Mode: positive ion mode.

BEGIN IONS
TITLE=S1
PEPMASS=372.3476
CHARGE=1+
118.109 3
122.149 5
146.931 3
148.149 3
230.096 2
246.246 2
283.274 17
289.252 2
300.339 2
312.345 6
324.343 15
354.338 100 C22H44NO2+ loss of H2O
355.354 9
356.097 10
END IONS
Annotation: The ion is C22H46NO3+. Observed at 519 s.

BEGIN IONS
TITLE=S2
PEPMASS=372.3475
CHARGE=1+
93.915 1
106.087 1
130.885 1
266.825 1
294.819 1
300.239 1
311.295 76 C20H39O2+ loss of C2H7NO
312.327 5 C20H42NO+ loss of C2H4O2
324.325 3
333.700 1
354.336 7 C22H44NO2+ loss of H2O
372.347 100 C22H46NO3+ (precursor)
END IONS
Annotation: The ion is C22H46NO3+. Observed at 670 s.

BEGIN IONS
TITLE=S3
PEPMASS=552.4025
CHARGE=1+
101.880 2
104.107 52 C5H14NO+
178.989 2
184.074 100 C5H15NO4P+
214.889 2
258.112 2
314.337 2
322.841 2
359.822 2
369.339 3
466.016 2
506.396 2
534.394 9 C28H57NO6P+ loss of H2O
552.407 26 C28H59NO7P+ (precursor)
END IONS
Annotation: Fragments are those of a lysophosphatidylcholine. Mass fits LPC 20:0, C28H58NO7P, as [M+H]+. Observed at 676 s.

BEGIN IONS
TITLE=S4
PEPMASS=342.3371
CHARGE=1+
95.086 2 C7H11+
156.907 1
191.207 1
194.806 1
196.251 1
284.333 1
310.012 1
317.185 1
318.700 1
324.326 32 C21H42NO+ loss of H2O
325.310 7 C21H41O2+ loss of NH3
342.337 100 C21H44NO2+ (precursor)
END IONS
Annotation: Likely formula C21H43NO2 ([M+H]+, ion C21H44NO2+). Observed at 685 s.

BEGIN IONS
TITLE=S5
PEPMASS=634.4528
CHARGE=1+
93.876 6
121.065 16 C8H9O+
133.086 100 C6H13O3+
157.956 6
165.091 25 C10H13O2+
177.113 18 C8H17O4+
209.117 11 C12H17O3+
247.205 42 C17H27O+
289.221 7
291.232 76 C19H31O2+
340.364 6
346.687 7
372.443 6
469.757 6
END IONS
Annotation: Nonoxynol-9, CCCCCCCCCc1ccc(OCCOCCOCCOCCOCCOCCOCCOCCOCCO)cc1 or a close isomer (C33H60O10, [M+NH4]+). Observed at 710 s.
Chance of each structure for C33H60O10 [M+NH4]+: Nonoxynol-9, CCCCCCCCCc1ccc(OCCOCCOCCOCCOCCOCCOCCOCCOCCO)cc1, p=32% | CCC(C)CC(C)(CC)c1ccc(OCCOCCOCCOCCOCCOCCOCCOCCOCCO)cc1, p=6% | CCC(C)CCC(CC)c1ccc(OCCOCCOCCOCCOCCOCCOCCOCCOCCO)cc1, p=5% | CCCCCCC(C)(C)c1ccc(OCCOCCOCCOCCOCCOCCOCCOCCOCCO)cc1, p=4% | none of these, p=53%

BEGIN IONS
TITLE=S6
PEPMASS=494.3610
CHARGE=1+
134.907 2
140.129 2
155.012 2
173.841 2
176.043 2
209.011 2
228.961 2
322.347 100 C22H44N+
324.010 2
340.358 38 C22H46NO+
420.322 14
452.450 2
476.350 21 C25H51NO5P+ loss of H2O
494.362 28 C25H53NO6P+ (precursor)
END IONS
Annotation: Lipid LPE O-20:1 (C25H52NO6P, [M+H]+); chains and positions are not fixed. Observed at 757 s.

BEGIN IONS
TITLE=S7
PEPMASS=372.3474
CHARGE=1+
106.001 1
106.086 1
122.082 1
262.271 1
286.312 1 C18H40NO+ loss of C4H6O2
312.326 16 C20H42NO+ loss of C2H4O2
354.339 1
372.347 100 C22H46NO3+ (precursor)
END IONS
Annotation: The ion is C22H46NO3+. Observed at 757 s.
Chance of each structure for C22H45NO3 [M+H]+: N,N-bis(2-hydroxyethyl)octadec-9-en-1-amine oxide, CCCCCCCCC=CCCCCCCCC[N+]([O-])(CCO)CCO, p=24% | none of these, p=76%

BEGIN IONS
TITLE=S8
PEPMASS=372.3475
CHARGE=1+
143.984 1
187.802 1
198.030 1
205.250 1
218.799 1
239.249 1
283.261 1
286.310 2 C18H40NO+ loss of C4H6O2
312.326 13 C20H42NO+ loss of C2H4O2
324.327 2 C21H42NO+ loss of CH4O2
325.954 1
354.336 2 C22H44NO2+ loss of H2O
372.347 100 C22H46NO3+ (precursor)
END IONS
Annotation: The ion is C22H46NO3+. Observed at 767 s.
Chance of each structure for C22H45NO3 [M+H]+: N,N-bis(2-hydroxyethyl)octadec-9-en-1-amine oxide, CCCCCCCCC=CCCCCCCCC[N+]([O-])(CCO)CCO, p=24% | none of these, p=76%

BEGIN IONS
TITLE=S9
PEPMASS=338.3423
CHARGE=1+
95.086 6
97.101 11 C7H13+
100.076 5
109.101 5 C8H13+
111.117 7 C8H15+
114.092 7 C6H12NO+
121.101 4 C9H13+
128.107 6 C7H14NO+
135.117 5 C10H15+
142.123 4 C8H16NO+
149.133 5 C11H17+
303.305 16 C22H39+ loss of H2O + NH3
321.316 18 C22H41O+ loss of NH3
338.342 100 C22H44NO+ (precursor)
END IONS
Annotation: FA 22:1 amide, C22H43NO, [M+H]+ (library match). The chain is known only by its carbons and double bonds. Observed at 821 s.

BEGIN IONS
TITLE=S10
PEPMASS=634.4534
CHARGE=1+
121.064 16 C8H9O+
131.070 10 C6H11O3+
133.086 100 C6H13O3+
147.081 14 C10H11O+
165.091 27 C10H13O2+
177.112 25 C8H17O4+
198.935 6
209.117 17 C12H17O3+
247.206 46 C17H27O+
248.928 6
291.232 75 C19H31O2+
337.793 6
481.121 9
547.385 6 C29H55O9+ loss of C4H9NO
END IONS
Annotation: Nonoxynol-9, CCCCCCCCCc1ccc(OCCOCCOCCOCCOCCOCCOCCOCCOCCO)cc1 or a close isomer (C33H60O10, [M+NH4]+). Observed at 849 s.
Chance of each structure for C33H60O10 [M+NH4]+: Nonoxynol-9, CCCCCCCCCc1ccc(OCCOCCOCCOCCOCCOCCOCCOCCOCCO)cc1, p=32% | CCC(C)CC(C)(CC)c1ccc(OCCOCCOCCOCCOCCOCCOCCOCCOCCO)cc1, p=6% | CCC(C)CCC(CC)c1ccc(OCCOCCOCCOCCOCCOCCOCCOCCOCCO)cc1, p=5% | CCCCCCC(C)(C)c1ccc(OCCOCCOCCOCCOCCOCCOCCOCCOCCO)cc1, p=4% | none of these, p=53%

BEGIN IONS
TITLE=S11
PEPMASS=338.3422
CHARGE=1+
95.086 8
97.101 13 C7H13+
100.076 6
109.101 6 C8H13+
111.117 9 C8H15+
114.091 9 C6H12NO+
123.117 6 C9H15+
128.107 8 C7H14NO+
135.117 7 C10H15+
142.123 6 C8H16NO+
149.133 7 C11H17+
303.305 22 C22H39+ loss of H2O + NH3
321.315 22 C22H41O+ loss of NH3
338.342 100 C22H44NO+ (precursor)
END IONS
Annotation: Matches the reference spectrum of FA 22:1 amide: C22H43NO, ion [M+H]+. The chain is known only by its carbons and double bonds. Observed at 852 s.

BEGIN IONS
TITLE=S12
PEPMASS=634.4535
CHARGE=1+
121.066 16 C8H9O+
133.086 100 C6H13O3+
147.081 6 C10H11O+
165.091 22 C10H13O2+
177.113 24 C8H17O4+
187.793 6
247.206 45 C17H27O+
284.087 6
291.232 71 C19H31O2+
477.032 6
478.470 6
493.432 11
554.487 6
574.780 6
END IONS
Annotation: Nonoxynol-9, CCCCCCCCCc1ccc(OCCOCCOCCOCCOCCOCCOCCOCCOCCO)cc1 or a close isomer (C33H60O10, [M+NH4]+). Class: Phenol ethers. Observed at 872 s.
Chance of each structure for C33H60O10 [M+NH4]+: Nonoxynol-9, CCCCCCCCCc1ccc(OCCOCCOCCOCCOCCOCCOCCOCCOCCO)cc1, p=32% | CCC(C)CC(C)(CC)c1ccc(OCCOCCOCCOCCOCCOCCOCCOCCOCCO)cc1, p=6% | CCC(C)CCC(CC)c1ccc(OCCOCCOCCOCCOCCOCCOCCOCCOCCO)cc1, p=5% | CCCCCCC(C)(C)c1ccc(OCCOCCOCCOCCOCCOCCOCCOCCOCCO)cc1, p=4% | none of these, p=53%

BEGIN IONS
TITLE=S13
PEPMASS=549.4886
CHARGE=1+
93.070 5 C7H9+
95.086 39 C7H11+
97.101 23 C7H13+
109.101 23 C8H13+
111.117 10 C8H15+
121.101 17 C9H13+
123.117 18 C9H15+
135.117 17 C10H15+
137.133 8 C10H17+
149.133 7 C11H17+
219.211 8 C16H27+
237.222 19 C16H29O+
239.237 12 C16H31O+
549.489 100 C35H65O4+ (precursor)
END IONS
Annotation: Likely formula C35H66O5 ([M+H-H2O]+, ion C35H65O4+). Class: Glycerolipids. Observed at 895 s.

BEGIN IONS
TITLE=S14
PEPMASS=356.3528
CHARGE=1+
103.990 2
105.059 2
106.067 3
257.249 2
300.195 3
321.306 1
338.341 100 C22H44NO+ loss of H2O
339.350 17
END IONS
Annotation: Likely formula C22H45NO2 ([M+H]+, ion C22H46NO2+). Observed at 905 s.

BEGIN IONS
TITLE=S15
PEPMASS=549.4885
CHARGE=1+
95.086 72 C7H11+
97.101 34 C7H13+
107.085 10 C8H11+
109.101 50 C8H13+
111.117 12 C8H15+
121.101 40 C9H13+
123.117 33 C9H15+
135.117 38 C10H15+
137.132 14 C10H17+
149.133 13 C11H17+
209.190 11 C14H25O+
237.221 15 C16H29O+
239.237 11 C16H31O+
549.489 100 C35H65O4+ (precursor)
END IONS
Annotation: The ion is C35H65O4+. Class: Glycerolipids. Observed at 906 s.

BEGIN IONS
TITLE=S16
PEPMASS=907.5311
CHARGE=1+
95.085 2
203.052 2
203.179 1
265.008 4
282.964 1
282.996 2
283.019 100 C6H13NaO9P+
339.289 6 C21H39O3+
441.238 2
463.222 1
625.519 11
647.501 11
665.510 2
907.528 2 C47H81NaO13P+ (precursor)
END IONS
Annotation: Likely formula C47H81O13P ([M+Na]+, ion C47H81NaO13P+). Observed at 923 s.

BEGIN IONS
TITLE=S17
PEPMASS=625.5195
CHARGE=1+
91.054 30 C7H7+
93.070 25 C7H9+
95.086 56 C7H11+
97.101 23 C7H13+
105.070 26 C8H9+
109.101 31 C8H13+
119.086 34 C9H11+
121.101 32 C9H13+
133.101 25 C10H13+
135.117 24 C10H15+
203.180 28 C15H23+
265.253 20 C18H33O+
339.290 100 C21H39O3+
625.520 57 C41H69O4+ (precursor)
END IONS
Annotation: Likely formula C41H70O5 ([M+H-H2O]+, ion C41H69O4+). Class: Glycerolipids. Observed at 925 s.

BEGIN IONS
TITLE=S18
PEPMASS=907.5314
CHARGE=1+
95.085 2
203.053 3
265.009 4
265.252 2
283.019 100 C6H13NaO9P+
283.043 2
286.990 1
339.289 8 C21H39O3+
441.239 2
625.272 2
625.518 11
647.500 13
665.515 2
907.526 2 C47H81NaO13P+ (precursor)
END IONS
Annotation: Likely formula C47H81O13P ([M+Na]+, ion C47H81NaO13P+). Observed at 933 s.

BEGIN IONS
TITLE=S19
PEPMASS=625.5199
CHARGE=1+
91.054 25 C7H7+
93.070 25 C7H9+
95.086 48 C7H11+
97.101 23 C7H13+
105.070 22 C8H9+
109.101 28 C8H13+
119.086 33 C9H11+
121.101 32 C9H13+
133.101 24 C10H13+
135.117 22 C10H15+
203.179 30 C15H23+
265.252 20 C18H33O+
339.290 100 C21H39O3+
625.519 50 C41H69O4+ (precursor)
END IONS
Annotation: Likely formula C41H70O5 ([M+H-H2O]+, ion C41H69O4+). Class: Glycerolipids. Observed at 936 s.

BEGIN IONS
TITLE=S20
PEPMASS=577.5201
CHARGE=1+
93.070 5 C7H9+
95.086 38 C7H11+
97.101 21 C7H13+
109.101 26 C8H13+
111.117 12 C8H15+
121.101 14 C9H13+
123.117 12 C9H15+
135.117 16 C10H15+
137.132 7 C10H17+
149.132 7 C11H17+
239.237 11 C16H31O+
247.242 7 C18H31+
265.253 12 C18H33O+
577.519 100 C37H69O4+ (precursor)
END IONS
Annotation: The ion is C37H69O4+. Class: Glycerolipids. Observed at 937 s.

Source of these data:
Source: Homo sapiens
Instrument: LTQ Orbitrap Velos
Material: cells
Treatment: viral protein E plasmid
Time: 48 h
Strain: HEK293T
Data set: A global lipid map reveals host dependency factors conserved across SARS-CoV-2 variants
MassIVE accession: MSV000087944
